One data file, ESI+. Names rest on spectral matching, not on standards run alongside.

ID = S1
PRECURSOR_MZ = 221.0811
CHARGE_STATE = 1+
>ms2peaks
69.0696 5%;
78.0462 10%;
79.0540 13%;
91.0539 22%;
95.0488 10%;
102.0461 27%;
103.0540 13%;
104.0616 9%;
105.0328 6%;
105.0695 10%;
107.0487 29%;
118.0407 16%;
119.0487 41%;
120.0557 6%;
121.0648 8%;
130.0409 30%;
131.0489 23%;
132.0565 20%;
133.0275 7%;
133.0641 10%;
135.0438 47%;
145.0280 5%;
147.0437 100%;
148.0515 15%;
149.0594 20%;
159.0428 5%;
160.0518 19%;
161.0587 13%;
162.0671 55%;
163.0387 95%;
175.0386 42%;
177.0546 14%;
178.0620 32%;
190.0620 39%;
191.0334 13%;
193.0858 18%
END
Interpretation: Composition C12H13O4+; not identified further. Likely class: Cinnamic acids and derivatives. May be an in-source fragment. (p = 1.00). Retention time: 0.6 min.
Fragment ions: 193.0858 = C11H13O3+ (CO lost); 191.0334 = C10H7O4+ (C2H6 lost); 190.0620 = C11H10O3+•; 178.0620 = C10H10O3+•; 177.0546 = C10H9O3+ (C2H4O lost); 175.0386 = C10H7O3+ (C2H6O lost); 163.0387 = C9H7O3+ (C3H6O lost); 162.0671 = C10H10O2+•; 161.0587 = C10H9O2+ (C2H4O2 lost); 160.0518 = C10H8O2+•; 159.0428 = C10H7O2+ (C2H6O2 lost); 149.0594 = C9H9O2+ (C3H4O2 lost); 148.0515 = C9H8O2+•; 147.0437 = C9H7O2+ (C3H6O2 lost); 145.0280 = C9H5O2+ (C3H8O2 lost); 135.0438 = C8H7O2+ (C4H6O2 lost); 133.0641 = C9H9O+ (C3H4O3 lost); 133.0275 = C8H5O2+ (C4H8O2 lost); 132.0565 = C9H8O+•; 131.0489 = C9H7O+ (C3H6O3 lost); 130.0409 = C9H6O+•; 121.0648 = C8H9O+; 119.0487 = C8H7O+; 118.0407 = C8H6O+•; 107.0487 = C7H7O+; 105.0695 = C8H9+; 105.0328 = C7H5O+; 103.0540 = C8H7+; 102.0461 = C8H6+•; 95.0488 = C6H7O+; 91.0539 = C7H7+; 79.0540 = C6H7+; 78.0462 = C6H6+•; 69.0696 = C5H9+

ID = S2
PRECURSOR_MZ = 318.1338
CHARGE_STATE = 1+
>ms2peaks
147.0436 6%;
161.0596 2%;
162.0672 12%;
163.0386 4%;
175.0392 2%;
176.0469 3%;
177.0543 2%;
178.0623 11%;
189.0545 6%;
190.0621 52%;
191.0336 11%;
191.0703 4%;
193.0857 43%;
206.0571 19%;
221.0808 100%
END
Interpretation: Putatively Piperlongumine (C17H19NO5, [M+H]+): c1(OC)cc(C=CC(=O)N2CCC=CC2=O)cc(OC)c1OC. Belongs to Cinnamic acids and derivatives. Retention time: 0.6 min.
Fragment ions: 221.0808 = C12H13O4+ from *C(=O)C=Cc1cc(OC)c(OC)c(OC)c1; 206.0571 = C11H10O4+•; 193.0857 = C11H13O3+ from *C=Cc1cc(OC)c(OC)c(OC)c1; 191.0703 = C11H11O3+; 191.0336 = C10H7O4+; 190.0621 = C11H10O3+•; 189.0545 = C11H9O3+; 178.0623 = C10H10O3+•; 177.0543 = C10H9O3+ feruloyl acylium; 175.0392 = C10H7O3+; 163.0386 = C9H7O3+ caffeoyl acylium; 162.0672 = C10H10O2+•; 161.0596 = C10H9O2+; 147.0436 = C9H7O2+ coumaroyl acylium

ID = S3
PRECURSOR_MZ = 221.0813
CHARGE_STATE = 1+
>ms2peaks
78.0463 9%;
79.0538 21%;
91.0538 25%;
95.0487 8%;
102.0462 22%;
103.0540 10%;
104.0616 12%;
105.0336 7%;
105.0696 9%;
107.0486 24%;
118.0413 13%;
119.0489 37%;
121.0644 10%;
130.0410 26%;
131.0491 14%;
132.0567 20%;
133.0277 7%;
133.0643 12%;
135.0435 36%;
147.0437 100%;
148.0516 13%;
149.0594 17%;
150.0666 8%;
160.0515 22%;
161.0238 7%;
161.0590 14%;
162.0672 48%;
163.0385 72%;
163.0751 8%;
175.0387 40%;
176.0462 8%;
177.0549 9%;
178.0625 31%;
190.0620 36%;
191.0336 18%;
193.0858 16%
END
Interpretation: Composition C12H13O4+; not identified further. Likely class: Cinnamic acids and derivatives. May be an in-source fragment. (p = 1.00) Co-elutes with S2, which gives this ion as a fragment: possibly formed in the source. Retention time: 0.6 min.
Fragment ions: 193.0858 = C11H13O3+ (CO lost); 191.0336 = C10H7O4+ (C2H6 lost); 190.0620 = C11H10O3+•; 178.0625 = C10H10O3+•; 177.0549 = C10H9O3+ (C2H4O lost); 175.0387 = C10H7O3+ (C2H6O lost); 163.0751 = C10H11O2+ (C2H2O2 lost); 163.0385 = C9H7O3+ (C3H6O lost); 162.0672 = C10H10O2+•; 161.0590 = C10H9O2+ (C2H4O2 lost); 161.0238 = C9H5O3+ (C3H8O lost); 160.0515 = C10H8O2+•; 149.0594 = C9H9O2+ (C3H4O2 lost); 148.0516 = C9H8O2+•; 147.0437 = C9H7O2+ (C3H6O2 lost); 135.0435 = C8H7O2+ (C4H6O2 lost); 133.0643 = C9H9O+ (C3H4O3 lost); 133.0277 = C8H5O2+ (C4H8O2 lost); 132.0567 = C9H8O+•; 131.0491 = C9H7O+ (C3H6O3 lost); 130.0410 = C9H6O+•; 121.0644 = C8H9O+; 119.0489 = C8H7O+; 118.0413 = C8H6O+•; 107.0486 = C7H7O+; 105.0696 = C8H9+; 105.0336 = C7H5O+; 104.0616 = C8H8+•; 103.0540 = C8H7+; 102.0462 = C8H6+•; 95.0487 = C6H7O+; 91.0538 = C7H7+; 79.0538 = C6H7+

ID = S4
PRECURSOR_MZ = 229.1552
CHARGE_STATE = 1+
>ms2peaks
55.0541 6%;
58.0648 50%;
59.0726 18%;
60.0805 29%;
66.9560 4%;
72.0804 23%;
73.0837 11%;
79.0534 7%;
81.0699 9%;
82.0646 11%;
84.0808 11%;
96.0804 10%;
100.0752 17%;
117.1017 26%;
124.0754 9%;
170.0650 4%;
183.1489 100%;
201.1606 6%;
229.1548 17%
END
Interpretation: Ion formula probably C11H21N2O3+. Another ion of the same compound would help confirm this. (p = 0.52). Retention time: 0.7 min.
Fragment ions: 229.1548 = C11H21N2O3+ precursor; 183.1489 = C10H19N2O+ (CH2O2 lost); 124.0754 = C7H10NO+; 117.1017 = C5H13N2O+; 100.0752 = C5H10NO+; 96.0804 = C6H10N+; 84.0808 = C5H10N+; 82.0646 = C5H8N+; 81.0699 = C6H9+; 79.0534 = C6H7+; 72.0804 = C4H10N+; 60.0805 = C3H10N+; 58.0648 = C3H8N+; 55.0541 = C4H7+

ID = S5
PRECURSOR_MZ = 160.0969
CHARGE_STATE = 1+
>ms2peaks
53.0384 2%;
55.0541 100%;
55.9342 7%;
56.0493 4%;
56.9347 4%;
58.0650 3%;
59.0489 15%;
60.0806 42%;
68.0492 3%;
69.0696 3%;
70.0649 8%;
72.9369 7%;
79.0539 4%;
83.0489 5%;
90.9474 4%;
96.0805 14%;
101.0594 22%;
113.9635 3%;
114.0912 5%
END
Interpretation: C7H14NO3+; most likely C7H13NO3 as [M+H]+. No structure assigned. (p = 0.98). Retention time: 0.9 min.
Fragment ions: 114.0912 = C6H12NO+ (CH2O2 lost); 101.0594 = C5H9O2+ (C2H5NO lost); 96.0805 = C6H10N+ (CH2O2 + H2O lost); 83.0489 = C5H7O+ (C2H7NO2 lost); 70.0649 = C4H8N+ (C3H6O3 lost); 60.0806 = C3H10N+; 59.0489 = C3H7O+; 56.0493 = C3H6N+; 55.0541 = C4H7+

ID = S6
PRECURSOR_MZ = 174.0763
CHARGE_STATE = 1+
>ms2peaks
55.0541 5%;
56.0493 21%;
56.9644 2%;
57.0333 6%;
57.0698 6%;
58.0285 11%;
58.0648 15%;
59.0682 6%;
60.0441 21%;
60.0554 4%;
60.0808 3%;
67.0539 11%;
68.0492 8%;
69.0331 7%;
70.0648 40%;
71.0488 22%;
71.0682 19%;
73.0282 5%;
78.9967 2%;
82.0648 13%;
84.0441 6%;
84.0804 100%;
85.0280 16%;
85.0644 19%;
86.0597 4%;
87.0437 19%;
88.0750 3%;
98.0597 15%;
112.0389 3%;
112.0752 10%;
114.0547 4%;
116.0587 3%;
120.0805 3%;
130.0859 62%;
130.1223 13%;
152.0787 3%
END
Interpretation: Composition C7H12NO4+; not identified further. (p = 0.99). Retention time: 0.9 min.
Fragment ions: 130.0859 = C6H12NO2+ (CO2 lost); 112.0752 = C6H10NO+ (CH2O3 lost); 98.0597 = C5H8NO+ (C2H4O3 lost); 87.0437 = C4H7O2+ (C3H5NO2 lost); 86.0597 = C4H8NO+ (C3H4O3 lost); 85.0644 = C5H9O+ (C2H3NO3 lost); 85.0280 = C4H5O2+ (C3H7NO2 lost); 84.0804 = C5H10N+ (C2H2O4 lost); 84.0441 = C4H6NO+ (C3H6O3 lost); 82.0648 = C5H8N+ (C2H4O4 lost); 73.0282 = C3H5O2+; 71.0488 = C4H7O+; 70.0648 = C4H8N+; 69.0331 = C4H5O+; 68.0492 = C4H6N+; 67.0539 = C5H7+; 60.0441 = C2H6NO+; 58.0648 = C3H8N+; 58.0285 = C2H4NO+; 57.0698 = C4H9+; 57.0333 = C3H5O+; 56.0493 = C3H6N+; 55.0541 = C4H7+

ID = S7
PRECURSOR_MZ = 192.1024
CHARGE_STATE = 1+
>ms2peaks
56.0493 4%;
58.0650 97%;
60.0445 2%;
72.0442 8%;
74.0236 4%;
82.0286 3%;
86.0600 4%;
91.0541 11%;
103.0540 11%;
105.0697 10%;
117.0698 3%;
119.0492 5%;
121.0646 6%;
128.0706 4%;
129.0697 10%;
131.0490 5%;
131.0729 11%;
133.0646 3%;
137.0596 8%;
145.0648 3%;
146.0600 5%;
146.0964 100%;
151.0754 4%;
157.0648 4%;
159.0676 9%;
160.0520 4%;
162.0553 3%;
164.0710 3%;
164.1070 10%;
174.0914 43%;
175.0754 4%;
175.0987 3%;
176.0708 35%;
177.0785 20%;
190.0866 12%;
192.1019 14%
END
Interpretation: Composition C11H14NO2+; not identified further. May be an in-source fragment. (p = 0.97). Retention time: 1.0 min.
Fragment ions: 192.1019 = C11H14NO2+ precursor; 177.0785 = C10H11NO2+•; 176.0708 = C10H10NO2+ (CH4 lost); 174.0914 = C11H12NO+ (H2O lost); 164.1070 = C10H14NO+ (CO lost); 157.0648 = C11H9O+ (H2O + NH3 lost); 151.0754 = C9H11O2+ (C2H3N lost); 146.0964 = C10H12N+ (CH2O2 lost); 146.0600 = C9H8NO+ (C2H6O lost); 137.0596 = C8H9O2+ (C3H5N lost); 131.0729 = C9H9N+•; 131.0490 = C9H7O+ (C2H7NO lost); 129.0697 = C10H9+ (CH5NO2 lost); 128.0706 = C6H10NO2+ (C5H4 lost); 121.0646 = C8H9O+ (C3H5NO lost); 119.0492 = C8H7O+ (C3H7NO lost); 105.0697 = C8H9+ (C3H5NO2 lost); 103.0540 = C8H7+ (C3H7NO2 lost); 91.0541 = C7H7+; 72.0442 = C3H6NO+; 58.0650 = C3H8N+

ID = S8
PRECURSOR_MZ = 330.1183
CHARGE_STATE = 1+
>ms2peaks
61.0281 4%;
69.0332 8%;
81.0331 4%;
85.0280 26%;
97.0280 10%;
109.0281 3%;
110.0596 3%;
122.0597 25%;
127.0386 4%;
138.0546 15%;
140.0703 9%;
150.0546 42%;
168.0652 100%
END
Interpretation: Composition C14H20NO8+; not identified further. (p = 1.00). Retention time: 1.0 min.
Fragment ions: 168.0652 = C8H10NO3+; 150.0546 = C8H8NO2+; 140.0703 = C7H10NO2+; 138.0546 = C7H8NO2+; 122.0597 = C7H8NO+; 97.0280 = C5H5O2+; 85.0280 = C4H5O2+; 81.0331 = C5H5O+; 69.0332 = C4H5O+; 61.0281 = C2H5O2+

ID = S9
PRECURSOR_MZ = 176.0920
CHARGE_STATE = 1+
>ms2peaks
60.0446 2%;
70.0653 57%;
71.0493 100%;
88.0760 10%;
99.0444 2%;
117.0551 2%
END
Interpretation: Composition C7H14NO4+; not identified further. (p = 1.00). Retention time: 1.0 min.
Fragment ions: 88.0760 = C4H10NO+ (C3H4O3 lost); 71.0493 = C4H7O+; 70.0653 = C4H8N+

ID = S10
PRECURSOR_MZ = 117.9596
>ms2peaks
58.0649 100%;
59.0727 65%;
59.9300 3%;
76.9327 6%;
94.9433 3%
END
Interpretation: Unassigned. Retention time: 1.1 min.

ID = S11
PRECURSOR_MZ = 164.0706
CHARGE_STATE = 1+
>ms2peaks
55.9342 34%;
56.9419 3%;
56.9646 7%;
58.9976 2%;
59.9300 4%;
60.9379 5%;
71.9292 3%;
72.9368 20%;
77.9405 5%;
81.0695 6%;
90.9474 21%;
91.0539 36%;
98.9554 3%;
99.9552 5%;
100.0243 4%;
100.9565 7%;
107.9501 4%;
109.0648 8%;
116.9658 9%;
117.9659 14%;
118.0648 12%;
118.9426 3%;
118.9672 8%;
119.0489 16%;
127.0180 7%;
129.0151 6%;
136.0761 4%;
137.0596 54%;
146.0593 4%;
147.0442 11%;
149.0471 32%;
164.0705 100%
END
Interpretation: Composition C9H10NO2+; not identified further. (p = 0.99). Retention time: 1.1 min.
Fragment ions: 164.0705 = C9H10NO2+ precursor; 149.0471 = C8H7NO2+•; 147.0442 = C9H7O2+ (NH3 lost); 146.0593 = C9H8NO+ (H2O lost); 137.0596 = C8H9O2+ (HCN lost); 136.0761 = C8H10NO+ (CO lost); 119.0489 = C8H7O+ (CH3NO lost); 118.0648 = C8H8N+ (CH2O2 lost); 109.0648 = C7H9O+ (C2HNO lost); 91.0539 = C7H7+ (C2H3NO2 lost); 81.0695 = C6H9+ (C3HNO2 lost)

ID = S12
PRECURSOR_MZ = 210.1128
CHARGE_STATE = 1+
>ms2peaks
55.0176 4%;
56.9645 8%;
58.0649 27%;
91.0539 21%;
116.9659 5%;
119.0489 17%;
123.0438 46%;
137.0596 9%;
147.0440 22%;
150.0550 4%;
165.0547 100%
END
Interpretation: C11H16NO3+; most likely C11H15NO3 as [M+H]+. No structure assigned. (p = 0.93). Retention time: 1.1 min.
Fragment ions: 165.0547 = C9H9O3+ (C2H7N lost); 147.0440 = C9H7O2+ (C2H9NO lost); 137.0596 = C8H9O2+ (C3H7NO lost); 123.0438 = C7H7O2+ (C4H9NO lost); 119.0489 = C8H7O+ (C3H9NO2 lost); 91.0539 = C7H7+; 58.0649 = C3H8N+

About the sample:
Sample origin: Piper nigrum
Study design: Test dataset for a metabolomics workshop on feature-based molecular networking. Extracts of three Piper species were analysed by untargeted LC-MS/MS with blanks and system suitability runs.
Method: Orbitrap ID-X, LC-MS/MS
Dataset: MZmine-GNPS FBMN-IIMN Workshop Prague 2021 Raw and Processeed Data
Tags: Workshop, Test-Data, Non-targeted LC-MS/MS, Pepper
